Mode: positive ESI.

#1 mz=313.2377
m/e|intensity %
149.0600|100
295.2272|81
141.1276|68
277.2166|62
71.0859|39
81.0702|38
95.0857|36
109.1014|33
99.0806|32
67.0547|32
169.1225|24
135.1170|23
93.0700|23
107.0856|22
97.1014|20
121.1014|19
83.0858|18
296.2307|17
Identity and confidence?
Fragments: 295.2272 C18H31O3+, 277.2166 C18H29O2+. Level 3: related to FA 18:2;O, with +O (+15.9949 Da). That gives C18H32O4 ([M+H]+). The formula is firmer than the structure. Retention 4.0 min.

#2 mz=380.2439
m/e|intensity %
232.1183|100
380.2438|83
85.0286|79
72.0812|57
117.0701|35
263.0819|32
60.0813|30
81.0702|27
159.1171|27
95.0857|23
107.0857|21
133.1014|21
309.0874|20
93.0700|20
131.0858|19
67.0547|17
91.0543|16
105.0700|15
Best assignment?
Level 3: CAR 14:4;O | C21H33NO5 | [M+H]+. Retention 3.7 min.

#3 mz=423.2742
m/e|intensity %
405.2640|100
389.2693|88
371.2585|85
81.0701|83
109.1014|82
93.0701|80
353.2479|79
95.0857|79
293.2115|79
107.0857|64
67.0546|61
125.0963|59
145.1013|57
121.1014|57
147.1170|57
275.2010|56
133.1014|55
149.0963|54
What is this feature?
Assigned ions: 405.2640 C24H37O5+, 109.1014 C8H13+, 93.0701 C7H9+, 81.0701 C6H9+. Best ion formula, uncertain: C24H39O6+. Estimated probability 0.77. Retention 4.1 min.

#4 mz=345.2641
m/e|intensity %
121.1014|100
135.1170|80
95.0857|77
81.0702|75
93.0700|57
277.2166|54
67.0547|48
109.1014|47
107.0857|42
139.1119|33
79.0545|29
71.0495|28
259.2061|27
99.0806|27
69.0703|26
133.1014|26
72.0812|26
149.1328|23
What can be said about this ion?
Peaks explained: 135.1170 C10H15+, 95.0857 C7H11+, 81.0702 C6H9+. C19H37O5+; most likely C19H36O5 as [M+H]+. No structure assigned. Likely class: Fatty Acyls. Estimated probability 0.99. Retention 4.1 min.

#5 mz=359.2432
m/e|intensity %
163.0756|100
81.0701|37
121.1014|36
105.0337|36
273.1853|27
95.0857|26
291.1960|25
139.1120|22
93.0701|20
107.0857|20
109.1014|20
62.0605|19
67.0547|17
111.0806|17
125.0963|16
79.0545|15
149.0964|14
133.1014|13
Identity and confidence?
C19H35O6+; most likely C19H34O6 as [M+H]+. No structure assigned. Likely class: Fatty Acyls. Estimated probability 0.98. Retention 4.0 min.

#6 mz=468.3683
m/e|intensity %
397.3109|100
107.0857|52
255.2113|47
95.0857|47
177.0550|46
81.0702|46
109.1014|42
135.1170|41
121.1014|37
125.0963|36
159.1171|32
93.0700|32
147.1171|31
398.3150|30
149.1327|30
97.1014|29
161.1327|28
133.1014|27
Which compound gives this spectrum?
C27H50NO5+; most likely C27H46O5 as [M+NH4]+. No structure assigned. Likely class: Steroids and steroid derivatives. Estimated probability 0.97. Retention 4.3 min.
Ranked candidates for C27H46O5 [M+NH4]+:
  0.28 CC(CCCC(C)C1C(O)CC2C3C(O)CC4CC(O)CCC4(C)C3CCC21C)C(=O)O
  0.03 3alpha,7alpha,24-trihydroxy-5beta-cholestan-26-oic acid, CC(CCC(O)C(C)C(=O)O)C1CCC2C3C(O)CC4CC(O)CCC4(C)C3CCC12C
  0.69 not listed

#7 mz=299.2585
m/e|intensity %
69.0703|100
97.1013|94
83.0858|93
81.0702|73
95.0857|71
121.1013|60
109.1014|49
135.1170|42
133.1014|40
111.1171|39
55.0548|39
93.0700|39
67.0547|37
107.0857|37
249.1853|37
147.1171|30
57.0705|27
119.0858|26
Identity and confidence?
Main product ions: 97.1013 C7H13+, 83.0858 C6H11+, 69.0703 C5H9+. Level 3: related to FA 18:2, with +H2O (+18.0106 Da). Ion formula C18H35O3+. Suggests water added: a hydrated form, or a less dehydrated ion of the same compound. The scaffold is a hypothesis. Retention 4.3 min.

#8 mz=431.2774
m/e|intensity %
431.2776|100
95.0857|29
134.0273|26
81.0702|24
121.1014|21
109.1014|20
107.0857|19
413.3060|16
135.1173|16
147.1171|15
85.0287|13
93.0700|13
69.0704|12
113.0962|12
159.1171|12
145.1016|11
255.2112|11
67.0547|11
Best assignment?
Main product ions: 109.1014 C8H13+, 107.0857 C8H11+, 95.0857 C7H11+, 81.0702 C6H9+. C24H40NaO5+; most likely C24H40O5 as [M+Na]+. No structure assigned. Likely class: Steroids and steroid derivatives. Estimated probability 0.93. Retention 3.9 min.

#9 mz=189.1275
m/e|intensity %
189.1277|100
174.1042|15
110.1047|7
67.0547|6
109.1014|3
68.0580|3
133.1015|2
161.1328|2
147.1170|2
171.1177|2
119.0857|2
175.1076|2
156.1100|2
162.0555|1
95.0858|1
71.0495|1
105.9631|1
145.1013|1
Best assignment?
Composition C13H17O+; not identified further. Estimated probability 0.93. Retention 4.3 min.
Ranked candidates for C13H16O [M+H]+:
  0.05 2,2,5,7-tetramethylchromene, Cc1cc(C)c2c(c1)OC(C)(C)C=C2
  0.04 2,6,6-trimethyl-2H-cyclohepta[b]pyran, CC1C=CC2=CC(C)(C)C=CC=C2O1
  0.03 2,6,7,8-tetramethyl-2H-chromene, Cc1cc2c(c(C)c1C)OC(C)C=C2
  0.88 not listed

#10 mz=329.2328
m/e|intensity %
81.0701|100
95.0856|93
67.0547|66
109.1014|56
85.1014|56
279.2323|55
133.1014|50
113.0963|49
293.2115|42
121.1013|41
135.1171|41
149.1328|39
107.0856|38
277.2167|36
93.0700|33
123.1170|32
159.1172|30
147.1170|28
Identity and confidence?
Composition C18H33O5+; not identified further. Estimated probability 1.00. Retention 4.4 min.

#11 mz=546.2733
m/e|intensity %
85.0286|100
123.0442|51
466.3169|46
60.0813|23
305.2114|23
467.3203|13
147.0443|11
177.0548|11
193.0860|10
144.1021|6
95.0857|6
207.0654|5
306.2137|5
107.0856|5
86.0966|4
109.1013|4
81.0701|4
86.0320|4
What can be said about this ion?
C26H44NO9S+; most likely C26H43NO9S as [M+H]+. No structure assigned. Estimated probability 0.93. Retention 4.0 min.
Ranked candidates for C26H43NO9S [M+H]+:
  0.22 C[N+](C)(C)CC(CC(=O)[O-])OC(=O)CCCCCCCCCCCCc1cc(O)cc(OS(=O)(=O)O)c1 (in silico)
  0.78 not listed

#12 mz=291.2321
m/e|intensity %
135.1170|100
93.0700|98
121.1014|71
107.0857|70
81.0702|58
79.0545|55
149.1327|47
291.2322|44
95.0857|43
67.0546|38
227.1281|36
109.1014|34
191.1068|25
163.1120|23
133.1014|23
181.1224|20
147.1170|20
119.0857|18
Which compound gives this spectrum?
Level 3: related to FA 18:4 ethyl ester, with -CH2 (-14.0157 Da). That gives C19H30O2 ([M+H]+). Most simply one CH2 fewer (demethylated form or lower homolog), position undetermined. The scaffold is a hypothesis. Retention 4.3 min.

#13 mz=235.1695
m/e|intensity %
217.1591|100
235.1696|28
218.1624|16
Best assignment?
Composition C15H23O2+; not identified further. Estimated probability 1.00. Retention 4.1 min.

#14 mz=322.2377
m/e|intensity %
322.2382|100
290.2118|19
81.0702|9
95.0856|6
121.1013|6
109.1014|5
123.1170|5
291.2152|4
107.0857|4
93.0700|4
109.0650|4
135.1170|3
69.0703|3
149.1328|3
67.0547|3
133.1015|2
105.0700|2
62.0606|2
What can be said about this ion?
Composition C19H32NO3+; not identified further. Estimated probability 0.97. Retention 3.8 min.

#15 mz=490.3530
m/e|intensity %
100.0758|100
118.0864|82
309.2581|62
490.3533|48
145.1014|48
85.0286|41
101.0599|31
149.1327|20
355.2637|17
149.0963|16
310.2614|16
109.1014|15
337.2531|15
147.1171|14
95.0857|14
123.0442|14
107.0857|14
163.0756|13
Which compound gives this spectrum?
Fragments: 309.2581 C23H33+, 118.0864 C5H12NO2+, 100.0758 C5H10NO+. C29H48NO5+; most likely C29H47NO5 as [M+H]+. No structure assigned. Likely class: Steroids and steroid derivatives. Estimated probability 0.91. Retention 4.2 min.
Ranked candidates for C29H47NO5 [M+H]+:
  0.12 CC(C)C(NC(=O)CCC(C)C1CCC2C3CCC4CC(O)CCC4(C)C3CC(=O)C12C)C(=O)O (in silico)
  0.88 not listed

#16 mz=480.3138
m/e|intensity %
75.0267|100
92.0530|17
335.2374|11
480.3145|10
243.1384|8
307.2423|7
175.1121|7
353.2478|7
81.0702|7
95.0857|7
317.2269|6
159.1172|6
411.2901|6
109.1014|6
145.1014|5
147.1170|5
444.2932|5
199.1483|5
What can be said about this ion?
Fragments: 92.0530 C3H10NS+, 75.0267 C3H7S+. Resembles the [M+H]+ spectrum of a known compound (CSCCNC1CCC2(C)C(C1)CC(O)C1C2CC(O)C2(C)C(C(C)CCC(=O)O)CCC12, m/z 482.3299); the precursor differs by -H2. Ion C27H46NO4S+, neutral C27H45NO4S. Suggests two fewer hydrogens (one more ring or double bond). The formula is firmer than the structure. Retention 4.0 min.

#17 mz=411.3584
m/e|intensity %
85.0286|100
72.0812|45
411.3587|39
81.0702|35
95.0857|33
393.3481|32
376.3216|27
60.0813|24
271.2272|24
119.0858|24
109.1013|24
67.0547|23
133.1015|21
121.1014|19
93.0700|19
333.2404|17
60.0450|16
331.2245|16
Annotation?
Best ion formula, uncertain: C24H47N2O3+. Estimated probability 0.54. Retention 4.2 min.

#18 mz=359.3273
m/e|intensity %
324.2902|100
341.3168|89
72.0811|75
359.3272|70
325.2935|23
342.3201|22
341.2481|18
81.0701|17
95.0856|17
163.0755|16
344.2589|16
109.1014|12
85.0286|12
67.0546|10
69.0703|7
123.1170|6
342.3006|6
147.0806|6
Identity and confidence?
Main product ions: 341.3168 C20H41N2O2+, 324.2902 C20H38NO2+, 72.0811 C4H10N+. C20H43N2O3+; most likely C20H42N2O3 as [M+H]+. No structure assigned. Estimated probability 0.96. Retention 3.8 min.
Ranked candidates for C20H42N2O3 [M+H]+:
  0.09 NCCCCNC(=O)CCCCCCCCC(O)CCCCCCO (in silico)
  0.07 NCCCCNC(=O)CCCCCCCC(O)CCCCCCCO (in silico)
  0.84 not listed

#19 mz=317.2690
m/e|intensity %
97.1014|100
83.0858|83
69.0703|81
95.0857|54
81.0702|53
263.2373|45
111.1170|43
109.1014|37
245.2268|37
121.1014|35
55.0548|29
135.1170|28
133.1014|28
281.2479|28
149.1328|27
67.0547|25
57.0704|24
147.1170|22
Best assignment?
Assigned ions: 263.2373 C18H31O+, 97.1014 C7H13+, 95.0857 C7H11+, 83.0858 C6H11+, 81.0702 C6H9+, 69.0703 C5H9+. C18H37O4+; most likely C18H36O4 as [M+H]+. No structure assigned. Likely class: Fatty Acyls. Estimated probability 0.98. Retention 4.3 min.

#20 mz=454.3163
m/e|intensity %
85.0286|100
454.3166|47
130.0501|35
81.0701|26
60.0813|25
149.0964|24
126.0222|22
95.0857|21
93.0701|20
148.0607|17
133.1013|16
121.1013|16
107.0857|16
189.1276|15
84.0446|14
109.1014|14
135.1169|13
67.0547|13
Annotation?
acylcarnitine; CAR 18:3;O2; C25H43NO6; [M+H]+. Retention 4.1 min.

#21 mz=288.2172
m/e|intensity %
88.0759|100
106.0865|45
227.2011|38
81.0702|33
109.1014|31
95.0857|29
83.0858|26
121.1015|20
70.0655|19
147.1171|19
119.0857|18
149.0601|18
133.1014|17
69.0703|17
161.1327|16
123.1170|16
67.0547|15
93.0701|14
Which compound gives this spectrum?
Composition C15H30NO4+; not identified further. Estimated probability 0.96. Retention 4.3 min.

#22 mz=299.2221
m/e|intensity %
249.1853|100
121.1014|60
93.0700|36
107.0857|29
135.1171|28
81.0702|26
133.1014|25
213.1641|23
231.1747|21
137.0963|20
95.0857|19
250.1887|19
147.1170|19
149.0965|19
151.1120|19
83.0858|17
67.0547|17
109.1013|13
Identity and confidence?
Composition C17H31O4+; not identified further. Estimated probability 1.00. Retention 4.4 min.

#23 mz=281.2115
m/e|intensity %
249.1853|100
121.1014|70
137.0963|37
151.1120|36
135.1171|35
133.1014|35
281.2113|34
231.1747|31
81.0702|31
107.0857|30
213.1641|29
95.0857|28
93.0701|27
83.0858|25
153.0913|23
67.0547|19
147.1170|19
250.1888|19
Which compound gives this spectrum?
Assigned ions: 249.1853 C16H25O2+, 231.1747 C16H23O+, 151.1120 C10H15O+, 137.0963 C9H13O+, 135.1171 C10H15+, 133.1014 C10H13+. Composition C17H29O3+; not identified further. Estimated probability 1.00. Retention 4.4 min.

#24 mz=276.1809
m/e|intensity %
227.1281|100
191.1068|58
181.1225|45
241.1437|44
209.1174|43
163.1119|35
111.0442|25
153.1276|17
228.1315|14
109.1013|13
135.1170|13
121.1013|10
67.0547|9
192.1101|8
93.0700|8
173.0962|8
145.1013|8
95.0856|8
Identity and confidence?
Level 3: related to the [M+NH4]+ ion of 4-Oxododecanedioic acid, O=C(O)CCCCCCCC(=O)CCC(=O)O, with +CH2 (+14.0157 Da). Likely C13H22O5, observed as [M+NH4]+. Likely change: one more CH2 (methylated form or homolog). The link is tentative. Retention 3.7 min.

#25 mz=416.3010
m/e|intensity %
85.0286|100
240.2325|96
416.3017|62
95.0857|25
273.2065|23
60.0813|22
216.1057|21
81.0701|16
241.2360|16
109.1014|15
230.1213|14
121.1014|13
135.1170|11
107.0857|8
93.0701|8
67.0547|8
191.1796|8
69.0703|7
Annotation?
Main product ions: 240.2325 C15H30NO+, 85.0286 C4H5O2+. acylcarnitine; CAR 15:1;O2; C22H41NO6; [M+H]+. Retention 3.9 min.

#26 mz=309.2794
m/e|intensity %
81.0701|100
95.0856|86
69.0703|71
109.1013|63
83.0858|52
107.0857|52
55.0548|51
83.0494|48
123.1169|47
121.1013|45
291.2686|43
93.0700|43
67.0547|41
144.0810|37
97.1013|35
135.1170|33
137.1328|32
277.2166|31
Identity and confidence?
Composition C20H37O2+; not identified further. Estimated probability 1.00. Retention 3.7 min.

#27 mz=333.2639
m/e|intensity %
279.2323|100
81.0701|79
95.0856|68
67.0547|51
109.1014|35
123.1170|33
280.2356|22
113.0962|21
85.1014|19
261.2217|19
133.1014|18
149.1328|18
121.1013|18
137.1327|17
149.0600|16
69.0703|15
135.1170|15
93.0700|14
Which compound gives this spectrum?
Assigned ions: 279.2323 C18H31O2+, 81.0701 C6H9+. C18H37O5+; most likely C18H36O5 as [M+H]+. No structure assigned. Likely class: Fatty Acyls. Estimated probability 0.99. Retention 3.8 min.
Ranked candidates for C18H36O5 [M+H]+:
  0.05 CCCCCC(O)C(O)CC(O)CCCCCCCCC(=O)O (in silico)
  0.04 9,10,13-trihydroxystearic acid, CCCCCC(O)CCC(O)C(O)CCCCCCCC(=O)O
  0.03 9,12,13-trihydroxyoctadecanoic acid, CCCCCC(O)C(O)CCC(O)CCCCCCCC(=O)O (in silico)
  0.88 not listed

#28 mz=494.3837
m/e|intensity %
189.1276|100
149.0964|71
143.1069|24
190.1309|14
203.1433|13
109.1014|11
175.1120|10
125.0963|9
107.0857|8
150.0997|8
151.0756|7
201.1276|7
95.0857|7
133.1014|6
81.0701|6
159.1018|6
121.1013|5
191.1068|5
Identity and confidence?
Assigned ions: 203.1433 C14H19O+, 189.1276 C13H17O+, 175.1120 C12H15O+, 149.0964 C10H13O+, 143.1069 C8H15O2+, 109.1014 C8H13+. C29H52NO5+; most likely C29H48O5 as [M+NH4]+. No structure assigned. Estimated probability 0.92. Retention 4.2 min.

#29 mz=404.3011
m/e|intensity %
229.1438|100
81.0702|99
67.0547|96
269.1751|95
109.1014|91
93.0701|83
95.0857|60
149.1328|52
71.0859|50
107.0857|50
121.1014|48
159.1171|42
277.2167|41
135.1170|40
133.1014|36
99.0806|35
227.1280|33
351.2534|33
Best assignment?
Main product ions: 229.1438 C12H21O4+, 109.1014 C8H13+, 95.0857 C7H11+, 93.0701 C7H9+, 81.0702 C6H9+, 67.0547 C5H7+. C21H42NO6+; most likely C21H38O6 as [M+NH4]+. No structure assigned. Estimated probability 0.95. Retention 4.4 min.

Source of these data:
Organism: Mus musculus
Mass spectrometer: Q Exactive
Study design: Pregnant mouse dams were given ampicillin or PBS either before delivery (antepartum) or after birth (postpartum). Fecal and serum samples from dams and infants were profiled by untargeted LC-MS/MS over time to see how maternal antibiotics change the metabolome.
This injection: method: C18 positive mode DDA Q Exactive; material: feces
Project: Maternal Infant Mouse Antibiotics
Tags: antibiotics, milk
Repository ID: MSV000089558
